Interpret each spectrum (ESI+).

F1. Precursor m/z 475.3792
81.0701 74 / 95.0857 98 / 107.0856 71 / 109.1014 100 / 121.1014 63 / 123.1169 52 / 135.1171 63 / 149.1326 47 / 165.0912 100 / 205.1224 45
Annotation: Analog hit: Protopanaxadiol | CC(C)=CCCC(C)(O)C1CCC2(C)C1C(O)CC1C3(C)CCC(O)C(C)(C)C3CCC12C | [M+H-H2O]+ | delta +31.9898 | +O2. 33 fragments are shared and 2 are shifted. Ion formula C30H51O4+. Most simply two more oxygens, position undetermined. The formula is firmer than the structure. Eluted at 6.4 min.
Fragment ions: 81.0701 C6H9+; 95.0857 C7H11+; 107.0856 C8H11+; 109.1014 C8H13+; 123.1169 C9H15+; 149.1326 C11H17+; 165.0912 C10H13O2+; 205.1224 C13H17O2+

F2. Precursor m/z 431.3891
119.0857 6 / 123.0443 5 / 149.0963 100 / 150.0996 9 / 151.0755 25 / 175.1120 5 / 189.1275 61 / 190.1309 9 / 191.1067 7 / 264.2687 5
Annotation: Composition C29H51O2+; not identified further. Class: Prenol lipids. Eluted at 6.4 min.
Fragment ions: 119.0857 C9H11+; 123.0443 C7H7O2+; 149.0963 C10H13O+; 151.0755 C9H11O2+; 175.1120 C12H15O+; 189.1275 C13H17O+; 191.1067 C12H15O2+

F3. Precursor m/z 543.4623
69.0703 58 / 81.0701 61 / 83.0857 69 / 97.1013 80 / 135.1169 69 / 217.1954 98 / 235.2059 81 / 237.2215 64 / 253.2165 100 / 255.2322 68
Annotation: Formula C32H62O6 ([M+H]+), rings plus double bonds: 2. No structure assigned. Eluted at 6.5 min.
Fragment ions: 69.0703 C5H9+; 81.0701 C6H9+; 83.0857 C6H11+; 97.1013 C7H13+; 217.1954 C16H25+; 235.2059 C16H27O+; 237.2215 C16H29O+; 253.2165 C16H29O2+; 255.2322 C16H31O2+

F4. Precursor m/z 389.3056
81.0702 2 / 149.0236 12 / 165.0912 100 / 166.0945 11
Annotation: Composition C25H41O3+; not identified further. Class: Benzopyrans. Eluted at 6.6 min.
Fragment ions: 149.0236 C8H5O3+; 165.0912 C10H13O2+

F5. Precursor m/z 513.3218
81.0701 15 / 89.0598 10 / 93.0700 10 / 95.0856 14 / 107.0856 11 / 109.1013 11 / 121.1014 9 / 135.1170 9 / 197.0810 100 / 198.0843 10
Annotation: Ion formula probably C31H45O6+. Eluted at 6.6 min.
Fragment ions: 81.0701 C6H9+; 93.0700 C7H9+; 95.0856 C7H11+; 107.0856 C8H11+; 109.1013 C8H13+; 197.0810 C10H13O4+

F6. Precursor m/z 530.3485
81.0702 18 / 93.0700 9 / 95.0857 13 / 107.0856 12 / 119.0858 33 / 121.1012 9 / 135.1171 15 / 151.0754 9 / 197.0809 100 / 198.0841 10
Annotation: Ion formula probably C31H48NO6+. Eluted at 6.6 min.
Fragment ions: 81.0702 C6H9+; 93.0700 C7H9+; 95.0857 C7H11+; 107.0856 C8H11+; 119.0858 C9H11+; 151.0754 C9H11O2+; 197.0809 C10H13O4+

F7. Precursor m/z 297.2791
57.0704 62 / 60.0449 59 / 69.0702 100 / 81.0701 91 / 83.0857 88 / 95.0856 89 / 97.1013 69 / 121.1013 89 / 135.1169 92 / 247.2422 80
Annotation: Composition C19H37O2+; not identified further. Class: Fatty Acyls. Eluted at 6.6 min.
Fragment ions: 57.0704 C4H9+; 69.0702 C5H9+; 81.0701 C6H9+; 83.0857 C6H11+; 95.0856 C7H11+; 97.1013 C7H13+; 247.2422 C18H31+ loss of CH6O2

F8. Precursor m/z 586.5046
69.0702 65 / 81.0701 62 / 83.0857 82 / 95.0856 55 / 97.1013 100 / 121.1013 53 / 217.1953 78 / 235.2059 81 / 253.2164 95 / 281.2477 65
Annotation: Ion formula probably C34H68NO6+. Eluted at 6.7 min.
Fragment ions: 69.0702 C5H9+; 81.0701 C6H9+; 83.0857 C6H11+; 95.0856 C7H11+; 97.1013 C7H13+; 217.1953 C16H25+; 235.2059 C16H27O+; 253.2164 C16H29O2+; 281.2477 C18H33O2+

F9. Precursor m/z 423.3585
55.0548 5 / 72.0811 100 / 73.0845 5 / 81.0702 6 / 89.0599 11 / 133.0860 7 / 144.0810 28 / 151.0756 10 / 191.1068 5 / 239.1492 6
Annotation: Best formula C25H46N2O3 as [M+H]+; not identified further. Eluted at 6.7 min.
Fragment ions: 55.0548 C4H7+; 72.0811 C4H10N+; 81.0702 C6H9+; 144.0810 C10H10N+; 151.0756 C9H11O2+; 191.1068 C12H15O2+

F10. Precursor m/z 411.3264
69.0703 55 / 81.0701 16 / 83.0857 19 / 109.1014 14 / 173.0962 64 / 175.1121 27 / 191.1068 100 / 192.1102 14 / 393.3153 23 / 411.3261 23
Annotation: Ion C28H43O2+, likely [M+H]+ of C28H42O2; structure open. Class: Steroids and steroid derivatives. Eluted at 6.9 min.
Chance of each structure: CC(C)C(C)C=CC(C)C1CCC2C3=C(CCC21C)C1(C)CCC(O)CC1=CC3=O as [M+H]+: 0.44; Ergosterol peroxide, CC(C)C(C)C=CC(C)C1CCC2C1(C)CCC1C23C=CC2(CC(O)CCC12C)OO3 as [M+H-H2O]+: 0.04; not listed: 0.52
Fragment ions: 69.0703 C5H9+; 81.0701 C6H9+; 83.0857 C6H11+; 109.1014 C8H13+; 173.0962 C12H13O+; 175.1121 C12H15O+; 191.1068 C12H15O2+; 393.3153 C28H41O+ loss of H2O; 411.3261 precursor

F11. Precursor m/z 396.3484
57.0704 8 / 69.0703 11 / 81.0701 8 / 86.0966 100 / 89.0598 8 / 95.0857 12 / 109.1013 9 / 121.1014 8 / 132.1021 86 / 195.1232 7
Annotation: Ion C24H46NO3+, likely [M+H]+ of C24H45NO3; structure open. Class: Carboxylic acids and derivatives. Eluted at 6.9 min.
Fragment ions: 57.0704 C4H9+; 69.0703 C5H9+; 81.0701 C6H9+; 86.0966 C5H12N+; 95.0857 C7H11+; 109.1013 C8H13+; 132.1021 C6H14NO2+

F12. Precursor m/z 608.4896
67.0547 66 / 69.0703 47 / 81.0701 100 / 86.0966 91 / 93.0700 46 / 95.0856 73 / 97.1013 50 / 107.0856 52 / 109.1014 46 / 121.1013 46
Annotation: Level 4: C36H66NO6+. Eluted at 6.9 min.
Fragment ions: 67.0547 C5H7+; 69.0703 C5H9+; 81.0701 C6H9+; 93.0700 C7H9+; 95.0856 C7H11+; 97.1013 C7H13+; 107.0856 C8H11+; 109.1014 C8H13+

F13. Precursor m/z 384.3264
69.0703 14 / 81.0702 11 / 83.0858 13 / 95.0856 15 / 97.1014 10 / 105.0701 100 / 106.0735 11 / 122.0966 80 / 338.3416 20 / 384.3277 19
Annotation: Tentative: FA 18:2 amide of phenethylamine (C26H41NO, [M+H]+). Eluted at 6.9 min.
Fragment ions: 81.0702 C6H9+; 83.0858 C6H11+; 95.0856 C7H11+; 97.1014 C7H13+; 105.0701 C8H9+; 122.0966 C8H12N+; 384.3277 precursor

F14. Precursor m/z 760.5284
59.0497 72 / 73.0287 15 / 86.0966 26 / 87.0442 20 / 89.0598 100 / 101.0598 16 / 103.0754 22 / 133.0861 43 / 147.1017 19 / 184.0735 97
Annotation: Lipid: PC O-36:8 (C44H74NO7P, [M+H]+). Sum composition; the individual chains are not resolved. Eluted at 6.9 min.
Fragment ions: 59.0497 C3H7O+; 73.0287 C3H5O2+; 86.0966 C5H12N+; 87.0442 C4H7O2+; 101.0598 C5H9O2+; 103.0754 C5H11O2+; 147.1017 C7H15O3+; 184.0735 C5H15NO4P+

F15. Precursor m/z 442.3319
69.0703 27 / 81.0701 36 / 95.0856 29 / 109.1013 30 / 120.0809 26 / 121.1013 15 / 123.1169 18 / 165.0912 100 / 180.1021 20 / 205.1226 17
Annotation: Ion C28H44NO3+, likely [M+H]+ of C28H43NO3; structure open. Class: Carboxylic acids and derivatives. Eluted at 6.9 min.
Fragment ions: 69.0703 C5H9+; 81.0701 C6H9+; 95.0856 C7H11+; 109.1013 C8H13+; 120.0809 C8H10N+; 123.1169 C9H15+; 165.0912 C10H13O2+; 180.1021 C10H14NO2+; 205.1226 C13H17O2+

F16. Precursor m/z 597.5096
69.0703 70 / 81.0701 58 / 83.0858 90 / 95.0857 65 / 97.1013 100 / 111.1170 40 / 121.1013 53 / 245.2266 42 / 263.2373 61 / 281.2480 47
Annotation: Composition C36H69O6+; not identified further. Eluted at 7.0 min.
Fragment ions: 69.0703 C5H9+; 81.0701 C6H9+; 83.0858 C6H11+; 95.0857 C7H11+; 97.1013 C7H13+; 111.1170 C8H15+; 245.2266 C18H29+; 263.2373 C18H31O+; 281.2480 C18H33O2+

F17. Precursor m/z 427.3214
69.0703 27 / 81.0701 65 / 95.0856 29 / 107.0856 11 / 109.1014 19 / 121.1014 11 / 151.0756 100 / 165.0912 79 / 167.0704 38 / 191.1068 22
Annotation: Composition C28H43O3+; not identified further. Class: Prenol lipids. Eluted at 7.2 min.
Chance of each structure for C28H42O3 [M+H]+: CC(C)=CCCC(C)=CCCC(C)=CCCC(C)(O)CCC1=CC(=O)C(C)=C(C)C1=O: 0.11; 13'-Hydroxy-gamma-tocotrienol, CC(=CCCC(C)=CCCC(C)=CCCC1(C)CCc2cc(O)c(C)c(C)c2O1)CO: 0.08; CC(C)=CCCC(C)=CCCC(C)=CCCC1(C)CC(O)c2cc(O)c(C)c(C)c2O1: 0.04; CC(C)=CCCC(C)=CCCC(C)=CCCC1(C)CCc2c(C)c(OO)cc(C)c2O1: 0.04; not listed: 0.73
Fragment ions: 69.0703 C5H9+; 81.0701 C6H9+; 95.0856 C7H11+; 107.0856 C8H11+; 109.1014 C8H13+; 151.0756 C9H11O2+; 165.0912 C10H13O2+; 167.0704 C9H11O3+; 191.1068 C12H15O2+

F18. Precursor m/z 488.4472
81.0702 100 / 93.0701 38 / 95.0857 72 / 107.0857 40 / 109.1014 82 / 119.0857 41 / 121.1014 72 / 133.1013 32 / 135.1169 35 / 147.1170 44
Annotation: Ion C32H58NO2+, likely [M+NH4]+ of C32H54O2; structure open. Eluted at 7.3 min.
Fragment ions: 81.0702 C6H9+; 93.0701 C7H9+; 95.0857 C7H11+; 107.0857 C8H11+; 109.1014 C8H13+; 119.0857 C9H11+; 147.1170 C11H15+

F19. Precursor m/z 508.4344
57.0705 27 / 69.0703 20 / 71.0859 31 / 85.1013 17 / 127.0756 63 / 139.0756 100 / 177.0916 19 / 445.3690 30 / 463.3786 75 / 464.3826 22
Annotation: Composition C31H58NO4+; not identified further. Eluted at 7.5 min.
Fragment ions: 57.0705 C4H9+; 69.0703 C5H9+; 71.0859 C5H11+; 85.1013 C6H13+; 127.0756 C7H11O2+; 139.0756 C8H11O2+; 177.0916 C11H13O2+; 445.3690 C29H49O3+ loss of C2H9NO; 463.3786 C29H51O4+ loss of C2H7N

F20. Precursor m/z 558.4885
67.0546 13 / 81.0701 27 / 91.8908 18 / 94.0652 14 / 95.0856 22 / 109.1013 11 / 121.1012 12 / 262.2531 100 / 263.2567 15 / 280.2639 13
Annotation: Composition C36H64NO3+; not identified further. Eluted at 7.7 min.
Fragment ions: 67.0546 C5H7+; 81.0701 C6H9+; 94.0652 C6H8N+; 95.0856 C7H11+; 109.1013 C8H13+; 262.2531 C18H32N+; 280.2639 C18H34NO+

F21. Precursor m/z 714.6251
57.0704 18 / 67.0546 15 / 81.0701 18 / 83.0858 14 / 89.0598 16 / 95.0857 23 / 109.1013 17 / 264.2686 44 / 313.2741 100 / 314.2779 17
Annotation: Ion formula probably C42H84NO7+. Eluted at 7.9 min.
Fragment ions: 57.0704 C4H9+; 67.0546 C5H7+; 81.0701 C6H9+; 83.0858 C6H11+; 95.0857 C7H11+; 109.1013 C8H13+; 264.2686 C18H34N+; 313.2741 C19H37O3+

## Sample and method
Species: Mus musculus
Mass spectrometer: Q Exactive
Study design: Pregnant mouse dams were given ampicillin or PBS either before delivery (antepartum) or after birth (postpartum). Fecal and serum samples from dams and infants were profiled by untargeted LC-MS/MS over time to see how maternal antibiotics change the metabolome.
Material: feces
Method: C18 positive mode DDA Q Exactive
Project: Maternal Infant Mouse Antibiotics
MassIVE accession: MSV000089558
